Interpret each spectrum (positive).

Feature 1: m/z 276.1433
86.0965 (109, C5H12N+), 98.0599 (71, C5H8NO+), 100.0757 (98, C5H10NO+), 101.0597 (171, C5H9O2+), 116.0705 (82, C5H10NO2+), 118.0862 (59, C5H12NO2+), 126.0549 (74, C6H8NO2+), 138.0549 (276, C7H8NO2+), 138.0913 (306, C8H12NO+), 142.0863 (88, C7H12NO2+), 143.1179 (74), 144.0654 (60, C6H10NO3+), 159.0277 (165), 160.0968 (296, C7H14NO3+), 176.0808 (138), 180.1018 (105, C10H14NO2+ (C2H8O4 lost)), 216.1232 (999, C10H18NO4+ (C2H4O2 lost)), 218.1386 (148, C10H20NO4+ (C2H2O2 lost)), 230.1387 (90, C11H20NO4+ (CH2O2 lost)), 232.0713 (84), 258.1327 (106, C12H20NO5+ (H2O lost)), 276.1439 (953, C12H22NO6+ precursor)
Interpretation: The ion is C12H22NO6+. It comes off at 0.4 min.

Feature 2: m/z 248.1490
55.0547 (66, C4H7+), 70.0653 (95, C4H8N+), 72.0810 (224, C4H10N+), 86.0965 (281, C5H12N+), 88.0757 (93, C4H10NO+), 100.0756 (224, C5H10NO+), 101.0597 (262, C5H9O2+), 112.0756 (87, C6H10NO+), 118.0863 (114, C5H12NO2+), 130.0862 (76, C6H12NO2+), 152.0705 (58, C8H10NO2+ (C3H12O3 lost)), 170.1175 (401, C9H16NO2+ (C2H6O3 lost)), 172.1328 (56, C9H18NO2+ (C2H4O3 lost)), 176.1181 (75), 184.0966 (99, C9H14NO3+ (C2H8O2 lost)), 188.1280 (625, C9H18NO3+ (C2H4O2 lost)), 194.1176 (70, C11H16NO2+ (3 H2O lost)), 202.1078 (57, C9H16NO4+ (C2H6O lost)), 212.1279 (127, C11H18NO3+ (2 H2O lost)), 230.1031 (106), 230.1386 (194, C11H20NO4+ (H2O lost)), 248.1490 (999, C11H22NO5+ precursor)
Interpretation: C11H22NO5+; most likely C11H21NO5 as [M+H]+. No structure assigned. It comes off at 0.4 min.

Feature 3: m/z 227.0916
70.0654 (32), 103.0541 (32), 121.0647 (87, C8H9O+), 131.0491 (53, C9H7O+ (C2H8O4 lost)), 137.0597 (60, C8H9O2+ (C3H6O3 lost)), 149.0598 (157, C9H9O2+ (C2H6O3 lost)), 159.0441 (49, C10H7O2+ (CH8O3 lost)), 167.0703 (999, C9H11O3+ (C2H4O2 lost)), 168.0746 (37), 177.0546 (345, C10H9O3+ (CH6O2 lost)), 181.0611 (51), 209.0775 (67)
Interpretation: C11H15O5+; most likely C11H14O5 as [M+H]+. No structure assigned. It comes off at 0.4 min.

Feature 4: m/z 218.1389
55.0547 (62, C4H7+), 60.0448 (51, C2H6NO+), 70.0654 (38), 72.0811 (999, C4H10N+), 73.0844 (74), 74.0602 (36), 86.0601 (34), 86.0965 (59, C5H12N+), 87.0441 (60, C4H7O2+), 100.0757 (32), 101.0596 (45, C5H9O2+), 112.0756 (34), 118.0862 (61, C5H12NO2+), 132.1019 (46, C6H14NO2+ (C4H6O2 lost)), 140.1069 (37), 154.0862 (32), 158.1177 (174, C8H16NO2+ (C2H4O2 lost)), 172.0969 (85, C8H14NO3+ (C2H6O lost)), 173.1284 (48), 200.0915 (40), 218.1377 (161, C10H20NO4+ precursor)
Interpretation: The ion is C10H20NO4+. Class: Carboxylic acids and derivatives. It comes off at 0.4 min.

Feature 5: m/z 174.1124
56.9652 (74), 69.0338 (100, C4H5O+), 69.0702 (90, C5H9+), 71.0494 (101, C4H7O+), 84.0808 (109, C5H10N+ (C3H6O3 lost)), 87.0441 (382, C4H7O2+ (C4H9NO lost)), 97.0283 (78, C5H5O2+ (C3H11NO lost)), 97.0648 (183, C6H9O+ (C2H7NO2 lost)), 99.0440 (112, C5H7O2+ (C3H9NO lost)), 100.0757 (122, C5H10NO+ (C3H6O2 lost)), 111.0803 (170, C7H11O+ (CH5NO2 lost)), 112.0757 (211, C6H10NO+ (C2H6O2 lost)), 114.0550 (78, C5H8NO2+ (C3H8O lost)), 115.0753 (158, C6H11O2+ (C2H5NO lost)), 128.0705 (134, C6H10NO2+ (C2H6O lost)), 128.1069 (508, C7H14NO+ (CH2O2 lost)), 139.0753 (199, C8H11O2+ (H2O + NH3 lost)), 146.0812 (83, C6H12NO3+ (C2H4 lost)), 151.9376 (95), 156.1019 (999, C8H14NO2+ (H2O lost)), 167.0702 (74), 174.1123 (351, C8H16NO3+ precursor)
Interpretation: The ion is C8H16NO3+. It comes off at 0.4 min.

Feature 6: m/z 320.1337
61.0288 (33), 69.0338 (41, C4H5O+), 72.0810 (39), 81.0337 (36), 85.0285 (259, C4H5O2+), 86.0965 (118), 97.0284 (76, C5H5O2+), 99.0441 (32), 100.0755 (34), 109.0284 (542, C6H5O2+), 127.0389 (74, C6H7O3+), 141.0546 (999, C7H9O3+), 142.0583 (35), 145.0495 (98, C6H9O4+), 157.0497 (48, C7H9O4+), 173.1284 (143), 302.1606 (32)
Interpretation: The ion is C13H22NO8+. Class: Organooxygen compounds. It comes off at 0.5 min.

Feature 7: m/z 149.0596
56.9652 (87), 79.0544 (236, C6H7+ (C3H2O2 lost)), 84.0445 (132), 86.0601 (41), 87.0441 (176), 90.9031 (41), 91.0544 (44, C7H7+ (C2H2O2 lost)), 93.0699 (91, C7H9+ (C2O2 lost)), 95.0491 (46, C6H7O+ (C3H2O lost)), 99.0032 (53), 102.0549 (51), 103.0542 (487, C8H7+ (CH2O2 lost)), 105.0335 (723, C7H5O+ (C2H4O lost)), 107.0491 (279, C7H7O+ (C2H2O lost)), 121.0649 (83, C8H9O+ (CO lost)), 122.0193 (151), 130.0501 (38), 130.9666 (41), 131.0488 (65, C9H7O+ (H2O lost)), 132.0039 (39), 132.0654 (40), 149.0598 (999, C9H9O2+ precursor)
Interpretation: The ion is C9H9O2+. It comes off at 0.5 min.

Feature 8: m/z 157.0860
55.0183 (110, C3H3O+), 69.0338 (130, C4H5O+ (C4H8O2 lost)), 69.0702 (330, C5H9+ (C3H4O3 lost)), 71.0495 (182, C4H7O+ (C4H6O2 lost)), 79.0544 (196, C6H7+ (C2H6O3 lost)), 83.0493 (154, C5H7O+ (C3H6O2 lost)), 93.0699 (274, C7H9+ (CH2O2 + H2O lost)), 97.0077 (176), 97.0284 (565, C5H5O2+ (C3H8O lost)), 97.0648 (999, C6H9O+ (C2H4O2 lost)), 98.0600 (434), 99.0440 (308, C5H7O2+ (C3H6O lost)), 106.9920 (204), 111.0441 (215, C6H7O2+ (C2H6O lost)), 111.0804 (612, C7H11O+ (CH2O2 lost)), 112.0758 (269), 112.1121 (231), 115.0754 (237, C6H11O2+ (C2H2O lost)), 125.0025 (519), 139.0390 (140), 139.0754 (527, C8H11O2+ (H2O lost)), 140.0704 (287)
Interpretation: The ion is C8H13O3+. It comes off at 0.5 min.

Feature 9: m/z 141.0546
56.9427 (65), 56.9653 (69), 67.0546 (135, C5H7+ (C2H2O3 lost)), 69.0702 (76, C5H9+ (C2O3 lost)), 71.0494 (111, C4H7O+ (C3H2O2 lost)), 72.9374 (140), 81.0336 (136, C5H5O+ (C2H4O2 lost)), 81.0700 (86), 90.9477 (82), 95.0491 (221, C6H7O+ (CH2O2 lost)), 95.0855 (224), 97.0648 (319, C6H9O+ (CO2 lost)), 98.0600 (61), 100.0243 (66), 109.0285 (999, C6H5O2+ (CH4O lost)), 112.0757 (100), 113.0596 (81, C6H9O2+ (CO lost)), 113.9637 (388), 123.0804 (67), 124.0757 (83), 131.9743 (165), 141.0547 (172, C7H9O3+ precursor)
Interpretation: C7H9O3+; most likely C7H8O3 as [M+H]+. No structure assigned. It comes off at 0.5 min.
Candidates for C7H8O3 [M+H]+, with the chance of each: 2-Methoxyhydroquinone, COc1cc(O)ccc1O, p=27%; 3-Methoxycatechol, COc1cccc(O)c1O, p=5%; 4-methoxybenzene-1,3-diol, COc1ccc(O)cc1O, p=5%; 2-methoxyresorcinol, COc1c(O)cccc1O, p=4%; methyl (2E,4E)-6-oxohexa-2,4-dienoate, COC(=O)C=CC=CC=O, p=4%; none of these, p=55%

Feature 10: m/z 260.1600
70.0654 (80, C4H8N+), 83.0604 (221, C4H7N2+), 84.0444 (273, C4H6NO+), 84.0809 (172, C5H10N+), 86.0965 (999, C5H12N+), 100.0757 (158, C5H10NO+), 101.0597 (87, C5H9O2+), 112.0756 (83, C6H10NO+), 128.0705 (212, C6H10NO2+), 129.0658 (103, C5H9N2O2+), 130.0863 (124, C6H12NO2+), 132.1018 (263, C6H14NO2+), 143.1179 (496, C7H15N2O+), 144.1020 (65, C7H14NO2+), 157.1336 (142, C8H17N2O+), 171.1128 (100, C8H15N2O2+ (C3H7NO2 lost)), 196.1455 (83, C10H18N3O+ (CH2O2 + H2O lost)), 197.1283 (446, C10H17N2O2+ (CH5NO2 lost)), 214.1427 (71), 242.1516 (473), 243.0803 (69), 243.1332 (252, C11H19N2O4+ (NH3 lost))
Interpretation: C11H22N3O4+; most likely C11H21N3O4 as [M+H]+. No structure assigned. It comes off at 0.5 min.

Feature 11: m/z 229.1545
69.0702 (65, C5H9+), 70.0654 (380, C4H8N+), 72.0811 (36), 84.0809 (270, C5H10N+), 86.0965 (757, C5H12N+), 95.0490 (32), 98.0601 (44, C5H8NO+), 100.0756 (54, C5H10NO+), 116.0706 (999, C5H10NO2+), 138.0913 (104, C8H12NO+ (C3H9NO2 lost)), 140.0705 (40, C7H10NO2+ (C4H11NO lost)), 141.1019 (48, C7H13N2O+ (C4H8O2 lost)), 166.0863 (160, C9H12NO2+ (C2H9NO lost)), 167.0703 (167), 170.1172 (38), 183.0295 (36), 184.0968 (201, C9H14NO3+ (C2H7N lost)), 187.1073 (38), 211.0724 (107), 212.0554 (211), 212.0907 (126), 229.1546 (355, C11H21N2O3+ precursor)
Interpretation: C11H21N2O3+; most likely C11H20N2O3 as [M+H]+. No structure assigned. It comes off at 0.5 min.
Candidates for C11H20N2O3 [M+H]+, with the chance of each: Leucylproline, CC(C)CC(N)C(=O)N1CCCC1C(=O)O, p=22%; H-Ile-Pro-OH, CCC(C)C(N)C(=O)N1CCCC1C(=O)O, p=13%; none of these, p=65%

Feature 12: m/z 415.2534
70.0654 (56), 73.0287 (102), 87.0441 (61, C4H7O2+), 89.0597 (999, C4H9O2+), 133.0859 (548, C6H13O3+), 177.1123 (127, C8H17O4+), 371.2277 (35, C16H35O9+ (C2H4O lost))
Interpretation: Tentative: Nonaethylene glycol (C18H38O10, [M+H]+), OCCOCCOCCOCCOCCOCCOCCOCCOCCO, or a close isomer. Compound class: Organooxygen compounds. It comes off at 0.5 min.

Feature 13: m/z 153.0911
55.0184 (60, C3H3O+ (C6H10O lost)), 56.9652 (114), 59.0496 (362, C3H7O+ (C6H6O lost)), 79.0544 (173, C6H7+ (C3H6O2 lost)), 81.0701 (113, C6H9+ (C3H4O2 lost)), 83.0492 (106, C5H7O+ (C4H6O lost)), 93.0698 (178, C7H9+ (C2H4O2 lost)), 95.0491 (999, C6H7O+ (C3H6O lost)), 97.0648 (87, C6H9O+ (C3H4O lost)), 107.0491 (173, C7H7O+ (C2H6O lost)), 107.0854 (120, C8H11+ (CH2O2 lost)), 109.0648 (136, C7H9O+ (C2H4O lost)), 111.0440 (161, C6H7O2+ (C3H6 lost)), 111.0804 (551, C7H11O+ (C2H2O lost)), 116.9662 (57), 125.0598 (141, C7H9O2+ (C2H4 lost)), 125.0708 (102), 126.0548 (74), 130.9818 (302), 135.0803 (81, C9H11O+ (H2O lost)), 136.0755 (64), 153.0910 (169, C9H13O2+ precursor)
Interpretation: The ion is C9H13O2+. It comes off at 0.6 min.

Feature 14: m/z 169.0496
55.0183 (134, C3H3O+), 67.0546 (221, C5H7+), 69.0338 (115, C4H5O+), 69.0702 (281, C5H9+ (C3O4 lost)), 71.0494 (118, C4H7O+ (C4H2O3 lost)), 81.0700 (196, C6H9+ (C2O4 lost)), 83.0493 (130, C5H7O+ (C3H2O3 lost)), 95.0491 (582, C6H7O+ (C2H2O3 lost)), 95.0855 (155), 97.0648 (999, C6H9O+ (C2O3 lost)), 109.0285 (269, C6H5O2+ (C2H4O2 lost)), 109.0648 (324), 123.0441 (234, C7H7O2+ (CH2O2 lost)), 123.0804 (249), 124.0758 (179), 127.0390 (118, C6H7O3+ (C2H2O lost)), 140.0342 (375), 141.0546 (474, C7H9O3+ (CO lost)), 141.0909 (164), 151.0391 (156, C8H7O3+ (H2O lost)), 151.0755 (154), 169.0495 (187, C8H9O4+ precursor)
Interpretation: C8H9O4+; most likely C8H8O4 as [M+H]+. No structure assigned. It comes off at 0.6 min.
Candidates for C8H8O4 [M+H]+, with the chance of each: Norcantharidin, O=C1OC(=O)C2C3CCC(O3)C12, p=40%; 3,6,9-trioxatetracyclo[6.2.1.02,4.05,7]undecan-10-one, O=C1OC2CC1C1OC1C1OC21, p=5%; none of these, p=55%

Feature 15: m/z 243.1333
70.0654 (195, C4H8N+), 83.0494 (84, C5H7O+), 83.0605 (106, C4H7N2+), 84.0445 (563, C4H6NO+), 84.0808 (90, C5H10N+), 86.0965 (999, C5H12N+), 95.0491 (109, C6H7O+), 97.0649 (78, C6H9O+), 99.0440 (124, C5H7O2+), 100.0756 (105, C5H10NO+), 109.0650 (95, C7H9O+), 112.0756 (90, C6H10NO+), 123.0806 (79, C8H11O+), 127.0504 (106, C5H7N2O2+), 129.0654 (139, C5H9N2O2+), 129.1022 (80, C6H13N2O+), 132.1019 (478, C6H14NO2+), 179.0699 (111, C10H11O3+ (CH8N2O lost)), 197.1284 (602, C10H17N2O2+ (CH2O2 lost)), 224.0929 (79), 226.1076 (124, C11H16NO4+ (NH3 lost)), 243.1372 (391)
Interpretation: The ion is C11H19N2O4+. It comes off at 0.6 min.

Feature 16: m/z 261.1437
83.0605 (114, C4H7N2+), 84.0445 (590, C4H6NO+), 84.0808 (35), 86.0965 (999, C5H12N+), 87.0997 (36), 100.0759 (33), 102.0550 (113, C4H8NO2+), 129.0658 (164, C5H9N2O2+), 132.1019 (664, C6H14NO2+), 141.0658 (46, C6H9N2O2+), 143.1179 (259, C7H15N2O+), 144.1218 (30), 171.1129 (46, C8H15N2O2+ (C3H6O3 lost)), 196.1453 (48), 197.1285 (892, C10H17N2O2+ (CH2O2 + H2O lost)), 198.1121 (46, C10H16NO3+ (CH5NO2 lost)), 198.1313 (66), 215.0597 (53), 225.1243 (66, C11H17N2O3+ (2 H2O lost)), 242.1501 (244), 243.1334 (516, C11H19N2O4+ (H2O lost)), 244.1364 (42)
Interpretation: C11H21N2O5+; most likely C11H20N2O5 as [M+H]+. No structure assigned. Class: Carboxylic acids and derivatives. It comes off at 0.6 min.
Candidates for C11H20N2O5 [M+H]+, with the chance of each: glutamylisoleucine, CCC(C)C(NC(=O)C(N)CCC(=O)O)C(=O)O, p=43%; Glu-Leu, CC(C)CC(NC(=O)C(N)CCC(=O)O)C(=O)O, p=3%; gamma-Glu-Ile, CCC(C)C(NC(=O)CCC(N)C(=O)O)C(=O)O, p=3%; none of these, p=51%

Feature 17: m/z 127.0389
69.0337 (44, C4H5O+ (C2H2O2 lost)), 81.0336 (375, C5H5O+ (CH2O2 lost)), 81.0699 (41), 84.9597 (39), 85.0284 (37), 109.0284 (999, C6H5O2+ (H2O lost)), 110.0316 (37), 127.0389 (117, C6H7O3+ precursor)
Interpretation: The ion is C6H7O3+. It comes off at 0.6 min.

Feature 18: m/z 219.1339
56.9652 (112), 60.0448 (999, C2H6NO+), 86.0965 (685, C5H12N+), 87.0441 (639), 90.0549 (408), 116.0342 (78), 132.1019 (947, C6H14NO2+ (C3H5NO2 lost)), 133.0172 (105), 137.0233 (149), 149.0596 (60), 158.0814 (62), 167.0704 (83), 172.9421 (92), 173.1284 (499, C8H17N2O2+ (CH2O2 lost)), 184.0962 (107), 185.0807 (173), 189.0433 (91), 190.9532 (82), 191.0590 (218), 201.1231 (83, C9H17N2O3+ (H2O lost)), 202.1074 (145), 219.1346 (175, C9H19N2O4+ precursor)
Interpretation: Level 3: C9H18N2O4 | [M+H]+ | Serylleucine or isomer | CC(C)CC(NC(=O)C(N)CO)C(=O)O. (Organic acids and derivatives / Carboxylic acids and derivatives). It comes off at 0.6 min.

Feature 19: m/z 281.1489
55.0547 (72, C4H7+), 72.0811 (999, C4H10N+), 73.0287 (38), 87.0442 (90), 101.0598 (32), 116.0705 (32), 123.0793 (49), 136.0757 (500, C8H10NO+), 165.0546 (81, C9H9O3+), 182.0812 (166, C9H12NO3+ (C5H9NO lost)), 235.1443 (31, C13H19N2O2+ (CH2O2 lost)), 281.1495 (332, C14H21N2O4+ precursor)
Interpretation: Level 3: C14H20N2O4 | [M+H]+ | Val-Tyr or isomer | CC(C)C(N)C(=O)NC(Cc1ccc(O)cc1)C(=O)O. It comes off at 0.6 min.

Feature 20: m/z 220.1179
56.9652 (117), 60.0448 (431, C2H6NO+), 73.0286 (115, C3H5O2+), 85.0649 (125, C5H9O+), 86.0965 (192, C5H12N+), 87.0441 (786, C4H7O2+), 90.0550 (672, C3H8NO2+), 97.0286 (216, C5H5O2+), 121.0648 (248, C8H9O+ (CH9NO4 lost)), 125.0596 (283, C7H9O2+ (C2H9NO3 lost)), 132.1018 (304, C6H14NO2+ (C3H4O3 lost)), 139.0754 (241, C8H11O2+ (CH7NO3 lost)), 143.0704 (248, C7H11O3+ (C2H7NO2 lost)), 149.0598 (217, C9H9O2+ (H9NO3 lost)), 167.0702 (421, C9H11O3+ (2 H2O + NH3 lost)), 173.1280 (185), 184.0966 (193, C9H14NO3+ (2 H2O lost)), 185.0809 (999, C9H13O4+ (H2O + NH3 lost)), 192.0655 (126), 202.1062 (232, C9H16NO4+ (H2O lost)), 203.0918 (182, C9H15O5+ (NH3 lost)), 220.1159 (283, C9H18NO5+ precursor)
Interpretation: The ion is C9H18NO5+. It comes off at 0.6 min.

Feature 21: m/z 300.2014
70.0654 (99), 84.0808 (41), 86.0964 (69), 87.0440 (108, C4H7O2+), 89.0597 (999, C4H9O2+), 101.0594 (59, C5H9O2+), 116.0707 (76), 133.0859 (560, C6H13O3+), 142.0863 (53), 177.1125 (135), 184.0968 (53, C9H14NO3+), 187.1080 (43), 192.1011 (40), 203.0223 (64), 208.0976 (105), 218.0815 (46), 235.1080 (49), 236.0922 (202), 242.1378 (93), 248.0927 (40), 253.1180 (50), 283.1745 (358, C12H27O7+ (NH3 lost))
Interpretation: Best structure, with high confidence: Hexaethylene glycol, OCCOCCOCCOCCOCCOCCO (C12H26O7, [M+NH4]+). Class: Organooxygen compounds. It comes off at 0.7 min.
Candidates for C12H26O7 [M+NH4]+, with the chance of each: Hexaethylene glycol, OCCOCCOCCOCCOCCOCCO, p=93%; none of these, p=7%

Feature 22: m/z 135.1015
55.0547 (39), 56.9652 (128), 57.0339 (31), 59.0496 (999, C3H7O+ (C3H8O2 lost)), 73.0287 (71, C3H5O2+ (C3H10O lost)), 79.0542 (44), 91.0542 (38), 97.9912 (37), 107.0854 (66)
Interpretation: C6H15O3+; most likely C6H14O3 as [M+H]+. No structure assigned. Class: Organooxygen compounds. It comes off at 0.7 min.
Candidates for C6H14O3 [M+H]+, with the chance of each: poly(propylene glycol) macromolecule, CC(O)COC(C)CO, p=6%; Diglyme, COCCOCCOC, p=4%; none of these, p=90%

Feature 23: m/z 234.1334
56.0499 (84, C3H6N+), 74.0603 (999, C3H8NO+), 86.0965 (306, C5H12N+), 95.0491 (92, C6H7O+), 99.0440 (145, C5H7O2+), 100.0757 (108, C5H10NO+), 109.0284 (68, C6H5O2+), 112.0758 (72, C6H10NO+), 113.9635 (70), 132.1018 (218, C6H14NO2+), 135.0805 (82, C9H11O+ (CH9NO4 lost)), 139.0755 (78, C8H11O2+ (C2H9NO3 lost)), 153.0908 (136, C9H13O2+ (CH7NO3 lost)), 156.1021 (210, C8H14NO2+ (C2H6O3 lost)), 174.1126 (156, C8H16NO3+ (C2H4O2 lost)), 181.0860 (210, C10H13O3+ (2 H2O + NH3 lost)), 187.1438 (113), 192.1237 (76, C8H18NO4+ (C2H2O lost)), 199.0964 (248, C10H15O4+ (H2O + NH3 lost)), 207.0547 (68), 216.1232 (263, C10H18NO4+ (H2O lost)), 217.0975 (133)
Interpretation: C10H20NO5+; most likely C10H19NO5 as [M+H]+. No structure assigned. It comes off at 0.7 min.

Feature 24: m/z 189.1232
56.9654 (66), 69.0702 (74, C5H9+), 71.0494 (67, C4H7O+), 81.0700 (59, C6H9+), 83.0493 (43, C5H7O+), 86.0965 (999, C5H12N+), 93.0700 (42, C7H9+ (CH8N2O3 lost)), 95.0490 (83, C6H7O+ (C2H10N2O2 lost)), 97.0647 (76, C6H9O+ (C2H8N2O2 lost)), 107.0856 (42), 109.1012 (42), 111.0441 (48, C6H7O2+ (C2H10N2O lost)), 111.0805 (78, C7H11O+ (CH6N2O2 lost)), 125.0596 (53, C7H9O2+ (CH8N2O lost)), 132.1018 (679, C6H14NO2+ (C2H3NO lost)), 139.0753 (48), 143.1178 (439, C7H15N2O+ (CH2O2 lost)), 146.0600 (56), 153.0907 (60), 162.0549 (176), 170.1168 (41), 189.1254 (45, C8H17N2O3+ precursor)
Interpretation: C8H17N2O3+; most likely C8H16N2O3 as [M+H]+. No structure assigned. It comes off at 0.7 min.
Candidates for C8H16N2O3 [M+H]+, with the chance of each: Gly-Leu, CC(C)CC(NC(=O)CN)C(=O)O, p=30%; Gly-Ile, CCC(C)C(NC(=O)CN)C(=O)O, p=5%; none of these, p=65%

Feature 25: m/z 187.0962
55.9349 (182), 57.0339 (145, C3H5O+), 69.0702 (188, C5H9+), 81.0700 (619, C6H9+), 85.0284 (361, C4H5O2+), 95.0492 (205, C6H7O+ (C3H8O3 lost)), 95.0855 (313, C7H11+ (C2H4O4 lost)), 97.0648 (999, C6H9O+ (C3H6O3 lost)), 99.0804 (515, C6H11O+ (C3H4O3 lost)), 109.0648 (453, C7H9O+ (C2H6O3 lost)), 114.0550 (235), 123.0803 (466, C8H11O+ (CH2O2 + H2O lost)), 127.0752 (392, C7H11O2+ (C2H4O2 lost)), 141.0547 (488, C7H9O3+ (C2H6O lost)), 141.0909 (914, C8H13O2+ (CH2O2 lost)), 151.0756 (223, C9H11O2+ (2 H2O lost)), 163.9403 (190), 169.0495 (277), 169.0857 (261, C9H13O3+ (H2O lost)), 169.0977 (170), 181.9508 (136), 187.0940 (211)
Interpretation: C9H15O4+; most likely C9H14O4 as [M+H]+. No structure assigned. It comes off at 0.7 min.

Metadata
Source given for the study: environmental samples
MS platform: Q Exactive
Preparation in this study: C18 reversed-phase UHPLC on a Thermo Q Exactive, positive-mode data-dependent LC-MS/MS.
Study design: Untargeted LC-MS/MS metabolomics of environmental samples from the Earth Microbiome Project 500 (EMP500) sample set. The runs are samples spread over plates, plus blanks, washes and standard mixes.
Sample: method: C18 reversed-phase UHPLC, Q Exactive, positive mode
Project: EMP 500 Metabolomics
